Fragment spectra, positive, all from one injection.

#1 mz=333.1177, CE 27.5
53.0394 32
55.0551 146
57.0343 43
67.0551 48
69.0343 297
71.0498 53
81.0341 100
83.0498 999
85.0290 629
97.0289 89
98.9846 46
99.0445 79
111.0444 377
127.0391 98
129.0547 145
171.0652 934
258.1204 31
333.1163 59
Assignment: Formula C14H20O9 ([M+H]+), rings plus double bonds: 5. No structure assigned.
Peak assignments: m/z 333.1163 C14H21O9+ (precursor); m/z 171.0652 C8H11O4+; m/z 129.0547 C6H9O3+; m/z 127.0391 C6H7O3+; m/z 111.0444 C6H7O2+; m/z 99.0445 C5H7O2+; m/z 97.0289 C5H5O2+; m/z 85.0290 C4H5O2+; m/z 83.0498 C5H7O+; m/z 81.0341 C5H5O+; m/z 71.0498 C4H7O+; m/z 69.0343 C4H5O+; m/z 67.0551 C5H7+; m/z 57.0343 C3H5O+; m/z 55.0551 C4H7+

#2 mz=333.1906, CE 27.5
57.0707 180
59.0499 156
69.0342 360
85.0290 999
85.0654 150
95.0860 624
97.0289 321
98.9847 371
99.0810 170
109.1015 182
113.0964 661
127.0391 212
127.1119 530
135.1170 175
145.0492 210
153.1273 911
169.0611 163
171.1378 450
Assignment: Ion formula C16H29O7+; adduct and structure open.
Peak assignments: m/z 171.1378 C10H19O2+; m/z 153.1273 C10H17O+; m/z 145.0492 C6H9O4+; m/z 135.1170 C10H15+; m/z 127.1119 C8H15O+; m/z 127.0391 C6H7O3+; m/z 113.0964 C7H13O+; m/z 109.1015 C8H13+; m/z 99.0810 C6H11O+; m/z 97.0289 C5H5O2+; m/z 95.0860 C7H11+; m/z 85.0654 C5H9O+; m/z 85.0290 C4H5O2+; m/z 69.0342 C4H5O+; m/z 59.0499 C3H7O+; m/z 57.0707 C4H9+

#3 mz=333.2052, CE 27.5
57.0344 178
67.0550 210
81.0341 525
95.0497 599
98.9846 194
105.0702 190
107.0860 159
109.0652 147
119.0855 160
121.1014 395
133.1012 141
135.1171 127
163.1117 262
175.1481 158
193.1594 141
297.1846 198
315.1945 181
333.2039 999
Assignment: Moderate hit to 5-[2-(furan-3-yl)ethyl]-8-hydroxy-5,6,8a-trimethyl-3,4,4a,6,7,8-hexahydronaphthalene-1-carboxylic acid, CC1CC(O)C2(C)C(C(=O)O)=CCCC2C1(C)CCc1ccoc1; C20H28O4 as [M+H]+. The formula is firmer than the structure. The isomer 5-[2-(furan-3-yl)ethyl]-8a-(hydroxymethyl)-5,6-dimethyl-3,4,4a,6,7,8-hexahydronaphthalene-1-carboxylic acid (CC1CCC2(CO)C(C(=O)O)=CCCC2C1(C)CCc1ccoc1) fits about as well. (Lipids and lipid-like molecules / Prenol lipids).
Peak assignments: m/z 333.2039 C20H29O4+ (precursor); m/z 297.1846 C20H25O2+ (loss of 2 H2O); m/z 175.1481 C13H19+; m/z 135.1171 C10H15+; m/z 133.1012 C10H13+; m/z 121.1014 C9H13+; m/z 119.0855 C9H11+; m/z 109.0652 C7H9O+; m/z 107.0860 C8H11+; m/z 105.0702 C8H9+; m/z 95.0497 C6H7O+; m/z 81.0341 C5H5O+; m/z 67.0550 C5H7+

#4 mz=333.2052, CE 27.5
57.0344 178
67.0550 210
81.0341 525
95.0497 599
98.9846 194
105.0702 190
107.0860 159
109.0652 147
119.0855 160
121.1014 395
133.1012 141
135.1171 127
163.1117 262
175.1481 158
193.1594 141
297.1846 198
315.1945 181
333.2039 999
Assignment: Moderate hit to 5-[2-(furan-3-yl)ethyl]-8-hydroxy-5,6,8a-trimethyl-3,4,4a,6,7,8-hexahydronaphthalene-1-carboxylic acid, CC1CC(O)C2(C)C(C(=O)O)=CCCC2C1(C)CCc1ccoc1; C20H28O4 as [M+H]+. The formula is firmer than the structure. Alternative with the same formula: 5-[2-(furan-3-yl)ethyl]-8a-(hydroxymethyl)-5,6-dimethyl-3,4,4a,6,7,8-hexahydronaphthalene-1-carboxylic acid (CC1CCC2(CO)C(C(=O)O)=CCCC2C1(C)CCc1ccoc1). Class: Lipids and lipid-like molecules > Prenol lipids.
Peak assignments: m/z 333.2039 C20H29O4+ (precursor); m/z 297.1846 C20H25O2+ (loss of 2 H2O); m/z 175.1481 C13H19+; m/z 135.1171 C10H15+; m/z 133.1012 C10H13+; m/z 121.1014 C9H13+; m/z 119.0855 C9H11+; m/z 109.0652 C7H9O+; m/z 107.0860 C8H11+; m/z 105.0702 C8H9+; m/z 95.0497 C6H7O+; m/z 81.0341 C5H5O+; m/z 67.0550 C5H7+

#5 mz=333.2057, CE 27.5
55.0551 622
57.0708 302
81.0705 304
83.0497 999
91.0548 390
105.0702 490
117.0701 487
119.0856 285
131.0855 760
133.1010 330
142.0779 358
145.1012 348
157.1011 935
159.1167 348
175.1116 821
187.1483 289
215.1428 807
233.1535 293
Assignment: C20H29O4+; most likely C20H28O4 as [M+H]+. No structure assigned.
Peak assignments: m/z 233.1535 C15H21O2+; m/z 215.1428 C15H19O+; m/z 187.1483 C14H19+; m/z 175.1116 C12H15O+; m/z 159.1167 C12H15+; m/z 157.1011 C12H13+; m/z 145.1012 C11H13+; m/z 142.0779 C11H10+•; m/z 133.1010 C10H13+; m/z 131.0855 C10H11+; m/z 119.0856 C9H11+; m/z 117.0701 C9H9+; m/z 105.0702 C8H9+; m/z 91.0548 C7H7+; m/z 83.0497 C5H7O+; m/z 81.0705 C6H9+; m/z 57.0708 C4H9+; m/z 55.0551 C4H7+

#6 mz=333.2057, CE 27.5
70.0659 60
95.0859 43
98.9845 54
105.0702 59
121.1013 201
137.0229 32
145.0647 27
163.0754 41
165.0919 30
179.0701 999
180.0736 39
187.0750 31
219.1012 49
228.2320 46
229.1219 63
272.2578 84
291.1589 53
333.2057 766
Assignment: C20H29O4+; most likely C20H28O4 as [M+H]+. No structure assigned. Class: Prenol lipids.
Peak assignments: m/z 333.2057 C20H29O4+ (precursor); m/z 291.1589 C17H23O4+ (loss of C3H6); m/z 229.1219 C15H17O2+; m/z 219.1012 C13H15O3+; m/z 179.0701 C10H11O3+; m/z 163.0754 C10H11O2+; m/z 121.1013 C9H13+; m/z 105.0702 C8H9+; m/z 95.0859 C7H11+

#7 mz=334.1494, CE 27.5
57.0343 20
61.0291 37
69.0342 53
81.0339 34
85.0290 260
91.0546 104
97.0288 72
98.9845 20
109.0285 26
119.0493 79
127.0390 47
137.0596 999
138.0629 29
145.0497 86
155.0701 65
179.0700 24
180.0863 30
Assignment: C14H24NO8+; most likely C14H20O8 as [M+NH4]+. No structure assigned.
Peak assignments: m/z 155.0701 C8H11O3+; m/z 145.0497 C6H9O4+; m/z 137.0596 C8H9O2+; m/z 127.0390 C6H7O3+; m/z 119.0493 C8H7O+; m/z 97.0288 C5H5O2+; m/z 91.0546 C7H7+; m/z 85.0290 C4H5O2+; m/z 69.0342 C4H5O+
Chance of each structure for C14H20O8 [M+NH4]+: 0.20 2-Hydroxy-4-(2-hydroxyethyl)phenyl-beta-D-glucopyranoside, OCCc1ccc(OC2OC(CO)C(O)C(O)C2O)c(O)c1; 0.09 Cimidahurinine, OCCc1ccc(O)c(OC2OC(CO)C(O)C(O)C2O)c1; 0.71 something else

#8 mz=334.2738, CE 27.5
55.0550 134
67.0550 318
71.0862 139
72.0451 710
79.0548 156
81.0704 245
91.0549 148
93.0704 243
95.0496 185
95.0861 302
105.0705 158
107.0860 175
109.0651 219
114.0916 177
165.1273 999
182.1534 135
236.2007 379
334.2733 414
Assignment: Ion formula C21H36NO2+; adduct and structure open.
Peak assignments: m/z 334.2733 C21H36NO2+ (precursor); m/z 236.2007 C15H26NO+ (loss of C6H10O); m/z 182.1534 C11H20NO+; m/z 165.1273 C11H17O+; m/z 114.0916 C6H12NO+; m/z 109.0651 C7H9O+; m/z 107.0860 C8H11+; m/z 105.0705 C8H9+; m/z 95.0861 C7H11+; m/z 95.0496 C6H7O+; m/z 93.0704 C7H9+; m/z 91.0549 C7H7+; m/z 81.0704 C6H9+; m/z 79.0548 C6H7+; m/z 72.0451 C3H6NO+; m/z 71.0862 C5H11+; m/z 67.0550 C5H7+; m/z 55.0550 C4H7+
